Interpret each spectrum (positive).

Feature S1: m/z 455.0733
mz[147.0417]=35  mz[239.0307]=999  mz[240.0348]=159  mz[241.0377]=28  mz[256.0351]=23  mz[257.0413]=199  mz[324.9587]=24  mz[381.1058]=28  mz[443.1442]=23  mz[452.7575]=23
Ion formula C24H16NaO8+; adduct and structure open. Estimated probability 0.99. Retention time: 263 s.
Peaks: m/z 239.0307 C12H8NaO4+; m/z 257.0413 C12H10NaO5+

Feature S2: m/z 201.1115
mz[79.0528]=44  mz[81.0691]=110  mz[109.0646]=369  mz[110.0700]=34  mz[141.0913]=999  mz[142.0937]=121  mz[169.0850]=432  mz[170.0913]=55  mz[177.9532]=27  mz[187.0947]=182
Ion C10H17O4+, likely [M+H]+ of C10H16O4; structure open. Estimated probability 0.98. Retention time: 273 s.
Possible structures for C10H16O4 [M+H]+ (probability): dimethyl cyclohexanedicarboxylate, COC(=O)C1CCC(C(=O)OC)CC1 (21%); dimethyl cyclohexane-1,1-dicarboxylate, COC(=O)C1(C(=O)OC)CCCCC1 (8%); dimethyl (1R,2R)-cyclohexane-1,2-dicarboxylate, COC(=O)C1CCCCC1C(=O)OC (4%); dimethyl 3-methylcyclopentane-1,1-dicarboxylate, COC(=O)C1(C(=O)OC)CCC(C)C1 (4%); something else (63%)
Peaks: m/z 79.0528 C6H7+; m/z 81.0691 C6H9+; m/z 109.0646 C7H9O+ loss of C3H8O3; m/z 141.0913 C8H13O2+ loss of C2H4O2; m/z 169.0850 C9H13O3+ loss of CH4O; m/z 187.0947 C9H15O4+ loss of CH2

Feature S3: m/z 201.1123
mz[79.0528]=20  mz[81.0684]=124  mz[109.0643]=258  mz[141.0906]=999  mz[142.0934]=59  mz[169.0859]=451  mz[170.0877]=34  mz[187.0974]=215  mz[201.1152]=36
Ion C10H17O4+, likely [M+H]+ of C10H16O4; structure open. Estimated probability 0.99. Retention time: 274 s.
Possible structures for C10H16O4 [M+H]+ (probability): dimethyl cyclohexanedicarboxylate, COC(=O)C1CCC(C(=O)OC)CC1 (21%); dimethyl cyclohexane-1,1-dicarboxylate, COC(=O)C1(C(=O)OC)CCCCC1 (8%); dimethyl (1R,2R)-cyclohexane-1,2-dicarboxylate, COC(=O)C1CCCCC1C(=O)OC (4%); dimethyl 3-methylcyclopentane-1,1-dicarboxylate, COC(=O)C1(C(=O)OC)CCC(C)C1 (4%); something else (63%)
Peaks: m/z 81.0684 C6H9+; m/z 109.0643 C7H9O+ loss of C3H8O3; m/z 141.0906 C8H13O2+ loss of C2H4O2; m/z 169.0859 C9H13O3+ loss of CH4O; m/z 187.0974 C9H15O4+ loss of CH2

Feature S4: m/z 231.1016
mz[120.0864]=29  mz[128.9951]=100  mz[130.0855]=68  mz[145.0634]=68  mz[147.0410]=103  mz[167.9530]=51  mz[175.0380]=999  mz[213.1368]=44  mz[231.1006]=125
Ion C14H15O3+, likely [M+H]+ of C14H14O3; structure open. Likely class: Coumarins and derivatives. Estimated probability 0.95. Retention time: 289 s.
Possible structures for C14H14O3 [M+H]+ (probability): Demethylsuberosin, CC(C)=CCc1cc2ccc(=O)oc2cc1O (30%); 2,2-dimethyl-3,4-dihydropyrano[2,3-b]chromen-5-one, CC1(C)CCc2c(oc3ccccc3c2=O)O1 (4%); Norpterphyllin III, CC1(C)CCc2c(c3ccccc3oc2=O)O1 (4%); something else (62%)
Peaks: m/z 145.0634 C10H9O+ loss of C4H6O2; m/z 175.0380 C10H7O3+ loss of C4H8; m/z 231.1006 precursor

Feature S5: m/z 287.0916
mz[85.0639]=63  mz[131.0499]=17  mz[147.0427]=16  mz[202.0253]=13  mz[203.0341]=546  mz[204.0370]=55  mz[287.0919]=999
C16H14O5, seen as [M+H]+. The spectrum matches Oxypeucedanin, CC1(C)OC1COc1c2ccoc2cc2oc(=O)ccc12 (MSI level 2). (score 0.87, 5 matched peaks). Retention time: 305 s.
Peaks: m/z 131.0499 C9H7O+; m/z 147.0427 C9H7O2+; m/z 203.0341 C11H7O4+ loss of C5H8O; m/z 287.0919 precursor

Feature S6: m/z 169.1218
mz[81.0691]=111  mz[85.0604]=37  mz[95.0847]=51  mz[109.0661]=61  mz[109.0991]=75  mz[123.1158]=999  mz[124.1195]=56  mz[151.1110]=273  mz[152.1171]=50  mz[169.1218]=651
Ion C10H17O2+, likely [M+H]+ of C10H16O2; structure open. Estimated probability 0.98. Retention time: 318 s.
Possible structures for C10H16O2 [M+H]+ (probability): Geranic acid, CC(C)=CCCC(C)=CC(=O)O (38%); CC1COC(=O)C2C(C)CCC12 (11%); Chrysanthemic acid, CC(C)=CC1C(C(=O)O)C1(C)C (8%); 2-tert-butyl-4-methyl-2,3-dihydropyran-6-one, CC1=CC(=O)OC(C(C)(C)C)C1 (4%); 6,6-dimethyl-3-propan-2-ylideneoxan-2-one, CC(C)=C1CCC(C)(C)OC1=O (3%); something else (36%)
Peaks: m/z 81.0691 C6H9+ loss of C4H8O2; m/z 95.0847 C7H11+ loss of C3H6O2; m/z 123.1158 C9H15+ loss of CH2O2; m/z 151.1110 C10H15O+ loss of H2O; m/z 169.1218 precursor

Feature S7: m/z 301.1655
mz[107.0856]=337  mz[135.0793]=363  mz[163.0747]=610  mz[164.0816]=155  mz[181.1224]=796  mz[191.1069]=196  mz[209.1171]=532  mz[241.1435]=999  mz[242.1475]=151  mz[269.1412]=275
Ion C15H25O6+, likely [M+H]+ of C15H24O6; structure open. Estimated probability 0.97. Retention time: 341 s.
Peaks: m/z 107.0856 C8H11+; m/z 135.0793 C9H11O+; m/z 163.0747 C10H11O2+; m/z 181.1224 C11H17O2+; m/z 191.1069 C12H15O2+; m/z 209.1171 C12H17O3+ loss of C3H8O3; m/z 241.1435 C13H21O4+ loss of C2H4O2

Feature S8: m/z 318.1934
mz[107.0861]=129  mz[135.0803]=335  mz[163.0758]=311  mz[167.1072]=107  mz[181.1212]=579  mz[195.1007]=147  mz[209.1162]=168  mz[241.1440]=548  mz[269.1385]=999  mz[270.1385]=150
Ion C15H28NO6+, likely [M+NH4]+ of C15H24O6; structure open. Estimated probability 0.95. Retention time: 341 s.
Peaks: m/z 107.0861 C8H11+; m/z 135.0803 C9H11O+; m/z 163.0758 C10H11O2+; m/z 167.1072 C10H15O2+; m/z 181.1212 C11H17O2+; m/z 209.1162 C12H17O3+; m/z 241.1440 C13H21O4+ loss of C2H7NO2; m/z 269.1385 C14H21O5+ loss of CH7NO

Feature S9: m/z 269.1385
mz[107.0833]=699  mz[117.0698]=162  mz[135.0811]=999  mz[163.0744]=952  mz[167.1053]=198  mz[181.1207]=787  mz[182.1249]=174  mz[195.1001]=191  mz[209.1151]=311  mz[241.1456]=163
Ion formula C14H21O5+; adduct and structure open. Estimated probability 1.00. Retention time: 342 s.
Peaks: m/z 117.0698 C9H9+; m/z 135.0811 C9H11O+; m/z 163.0744 C10H11O2+; m/z 167.1053 C10H15O2+; m/z 181.1207 C11H17O2+ loss of C3H4O3; m/z 195.1001 C11H15O3+ loss of C3H6O2; m/z 209.1151 C12H17O3+ loss of C2H4O2

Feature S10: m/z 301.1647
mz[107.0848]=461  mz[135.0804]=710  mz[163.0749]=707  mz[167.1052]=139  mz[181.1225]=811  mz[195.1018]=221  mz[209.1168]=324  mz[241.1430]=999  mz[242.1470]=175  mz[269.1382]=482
Ion C15H25O6+, likely [M+H]+ of C15H24O6; structure open. Estimated probability 0.97. Retention time: 342 s.
Peaks: m/z 107.0848 C8H11+; m/z 135.0804 C9H11O+; m/z 163.0749 C10H11O2+; m/z 167.1052 C10H15O2+; m/z 181.1225 C11H17O2+; m/z 195.1018 C11H15O3+; m/z 209.1168 C12H17O3+ loss of C3H8O3; m/z 241.1430 C13H21O4+ loss of C2H4O2; m/z 269.1382 C14H21O5+ loss of CH4O

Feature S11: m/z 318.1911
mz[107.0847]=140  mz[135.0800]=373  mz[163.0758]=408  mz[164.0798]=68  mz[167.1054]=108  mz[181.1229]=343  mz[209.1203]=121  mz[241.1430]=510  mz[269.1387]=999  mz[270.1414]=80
Ion C15H28NO6+, likely [M+NH4]+ of C15H24O6; structure open. Estimated probability 0.96. Retention time: 342 s.
Peaks: m/z 107.0847 C8H11+; m/z 135.0800 C9H11O+; m/z 163.0758 C10H11O2+; m/z 167.1054 C10H15O2+; m/z 181.1229 C11H17O2+; m/z 241.1430 C13H21O4+ loss of C2H7NO2; m/z 269.1387 C14H21O5+ loss of CH7NO

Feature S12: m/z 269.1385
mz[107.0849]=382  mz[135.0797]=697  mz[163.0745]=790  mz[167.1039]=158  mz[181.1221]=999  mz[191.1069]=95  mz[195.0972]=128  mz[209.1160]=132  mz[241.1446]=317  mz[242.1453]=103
Ion formula C14H21O5+; adduct and structure open. Estimated probability 1.00. Retention time: 343 s.
Peaks: m/z 107.0849 C8H11+; m/z 135.0797 C9H11O+; m/z 163.0745 C10H11O2+; m/z 181.1221 C11H17O2+ loss of C3H4O3; m/z 191.1069 C12H15O2+ loss of C2H6O3; m/z 209.1160 C12H17O3+ loss of C2H4O2; m/z 241.1446 C13H21O4+ loss of CO

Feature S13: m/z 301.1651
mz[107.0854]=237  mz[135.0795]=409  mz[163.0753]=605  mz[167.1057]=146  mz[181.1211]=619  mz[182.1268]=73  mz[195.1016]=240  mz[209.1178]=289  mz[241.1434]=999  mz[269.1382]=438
Ion C15H25O6+, likely [M+H]+ of C15H24O6; structure open. Estimated probability 0.96. Retention time: 344 s.
Peaks: m/z 107.0854 C8H11+; m/z 135.0795 C9H11O+; m/z 163.0753 C10H11O2+; m/z 167.1057 C10H15O2+; m/z 181.1211 C11H17O2+; m/z 195.1016 C11H15O3+; m/z 209.1178 C12H17O3+ loss of C3H8O3; m/z 241.1434 C13H21O4+ loss of C2H4O2; m/z 269.1382 C14H21O5+ loss of CH4O

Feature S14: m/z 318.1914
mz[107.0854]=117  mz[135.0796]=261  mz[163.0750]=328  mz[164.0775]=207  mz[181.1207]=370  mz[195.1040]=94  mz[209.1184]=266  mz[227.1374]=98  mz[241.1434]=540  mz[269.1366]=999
Ion C15H28NO6+, likely [M+NH4]+ of C15H24O6; structure open. Estimated probability 0.93. Retention time: 344 s.
Peaks: m/z 107.0854 C8H11+; m/z 135.0796 C9H11O+; m/z 163.0750 C10H11O2+; m/z 181.1207 C11H17O2+; m/z 209.1184 C12H17O3+; m/z 241.1434 C13H21O4+ loss of C2H7NO2; m/z 269.1366 C14H21O5+ loss of CH7NO

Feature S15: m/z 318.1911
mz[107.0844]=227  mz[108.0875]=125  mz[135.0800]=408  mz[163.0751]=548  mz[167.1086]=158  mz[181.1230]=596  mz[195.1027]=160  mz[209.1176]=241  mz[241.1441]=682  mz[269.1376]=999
Ion C15H28NO6+, likely [M+NH4]+ of C15H24O6; structure open. Estimated probability 0.94. Retention time: 349 s.
Peaks: m/z 107.0844 C8H11+; m/z 135.0800 C9H11O+; m/z 163.0751 C10H11O2+; m/z 181.1230 C11H17O2+; m/z 209.1176 C12H17O3+; m/z 241.1441 C13H21O4+ loss of C2H7NO2; m/z 269.1376 C14H21O5+ loss of CH7NO

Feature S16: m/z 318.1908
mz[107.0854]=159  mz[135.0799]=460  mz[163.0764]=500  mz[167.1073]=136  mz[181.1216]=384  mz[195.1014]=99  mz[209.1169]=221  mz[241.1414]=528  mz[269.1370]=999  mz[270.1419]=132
Ion C15H28NO6+, likely [M+NH4]+ of C15H24O6; structure open. Estimated probability 0.94. Retention time: 350 s.
Peaks: m/z 107.0854 C8H11+; m/z 135.0799 C9H11O+; m/z 167.1073 C10H15O2+; m/z 181.1216 C11H17O2+; m/z 209.1169 C12H17O3+; m/z 241.1414 C13H21O4+ loss of C2H7NO2; m/z 269.1370 C14H21O5+ loss of CH7NO

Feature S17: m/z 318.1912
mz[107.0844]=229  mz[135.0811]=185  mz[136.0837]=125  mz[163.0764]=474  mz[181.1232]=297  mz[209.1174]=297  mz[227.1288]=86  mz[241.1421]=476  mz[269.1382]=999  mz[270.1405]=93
Ion C15H28NO6+, likely [M+NH4]+ of C15H24O6; structure open. Estimated probability 0.94. Retention time: 351 s.
Peaks: m/z 107.0844 C8H11+; m/z 135.0811 C9H11O+; m/z 181.1232 C11H17O2+; m/z 209.1174 C12H17O3+; m/z 227.1288 C12H19O4+ loss of C3H9NO2; m/z 241.1421 C13H21O4+ loss of C2H7NO2; m/z 269.1382 C14H21O5+ loss of CH7NO

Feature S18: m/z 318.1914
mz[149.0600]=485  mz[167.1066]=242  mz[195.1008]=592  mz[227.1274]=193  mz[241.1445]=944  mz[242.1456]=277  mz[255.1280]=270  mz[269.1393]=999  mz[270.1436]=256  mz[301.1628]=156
Ion C15H28NO6+, likely [M+NH4]+ of C15H24O6; structure open. Estimated probability 0.96. Retention time: 356 s.
Peaks: m/z 149.0600 C9H9O2+; m/z 167.1066 C10H15O2+; m/z 227.1274 C12H19O4+ loss of C3H9NO2; m/z 241.1445 C13H21O4+ loss of C2H7NO2; m/z 269.1393 C14H21O5+ loss of CH7NO; m/z 301.1628 C15H25O6+ loss of NH3

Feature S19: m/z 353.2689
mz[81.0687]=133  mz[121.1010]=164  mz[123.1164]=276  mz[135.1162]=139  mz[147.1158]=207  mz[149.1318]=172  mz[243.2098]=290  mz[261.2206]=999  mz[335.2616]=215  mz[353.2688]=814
Ion formula C21H37O4+; adduct and structure open. Estimated probability 1.00. Retention time: 415 s.
Peaks: m/z 81.0687 C6H9+; m/z 121.1010 C9H13+; m/z 123.1164 C9H15+; m/z 135.1162 C10H15+; m/z 147.1158 C11H15+; m/z 149.1318 C11H17+; m/z 243.2098 C18H27+; m/z 261.2206 C18H29O+ loss of C3H8O3; m/z 353.2688 precursor

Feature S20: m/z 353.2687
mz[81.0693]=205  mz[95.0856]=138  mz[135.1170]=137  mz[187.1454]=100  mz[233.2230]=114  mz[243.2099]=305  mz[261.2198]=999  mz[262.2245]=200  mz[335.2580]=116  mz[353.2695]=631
Ion formula C21H37O4+; adduct and structure open. Estimated probability 1.00. Retention time: 423 s.
Peaks: m/z 81.0693 C6H9+; m/z 95.0856 C7H11+; m/z 135.1170 C10H15+; m/z 243.2099 C18H27+; m/z 261.2198 C18H29O+ loss of C3H8O3; m/z 335.2580 C21H35O3+ loss of H2O; m/z 353.2695 precursor

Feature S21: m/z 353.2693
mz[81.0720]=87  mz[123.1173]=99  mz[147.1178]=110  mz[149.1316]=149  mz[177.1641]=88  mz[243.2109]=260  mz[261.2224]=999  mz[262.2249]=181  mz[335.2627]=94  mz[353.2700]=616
Tentative: MG 18:3 (C21H36O4, [M+H]+). The chain is known only by its carbons and double bonds. Retention time: 424 s.
Peaks: m/z 123.1173 C9H15+; m/z 147.1178 C11H15+; m/z 149.1316 C11H17+; m/z 177.1641 C13H21+; m/z 243.2109 C18H27+; m/z 261.2224 C18H29O+ loss of C3H8O3; m/z 353.2700 precursor

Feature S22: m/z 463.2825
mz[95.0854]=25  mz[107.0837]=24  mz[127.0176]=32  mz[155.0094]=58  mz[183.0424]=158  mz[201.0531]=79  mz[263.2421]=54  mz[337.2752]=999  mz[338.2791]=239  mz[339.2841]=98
Ion C23H44O7P+, likely [M+H]+ of C23H43O7P; structure open. Likely class: Glycerophospholipids. Estimated probability 0.94. Retention time: 480 s.
Possible structures for C23H43O7P [M+H]+ (probability): CCCCCC=CCC=CCCCCCCCC(=O)OCC(O)COP(=O)(O)OCC (50%); CCCCCC=CCC=CCCCCCCCC(=O)OCC(O)COP(=O)(OC)OC (in silico) (4%); CCCCCC=CCC=CCCCCCCCC(=O)OC(CO)COP(=O)(O)OCC (in silico) (3%); something else (43%)
Peaks: m/z 155.0094 C3H8O5P+; m/z 337.2752 C21H37O3+

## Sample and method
Sample origin: Citrus medica
Mass spectrometer: maXis 4G
Extract: ethanol
Material: leaf
Strain: Citron
Study: UCR citrus Valencia Citron 2D leaf mapping full sample set
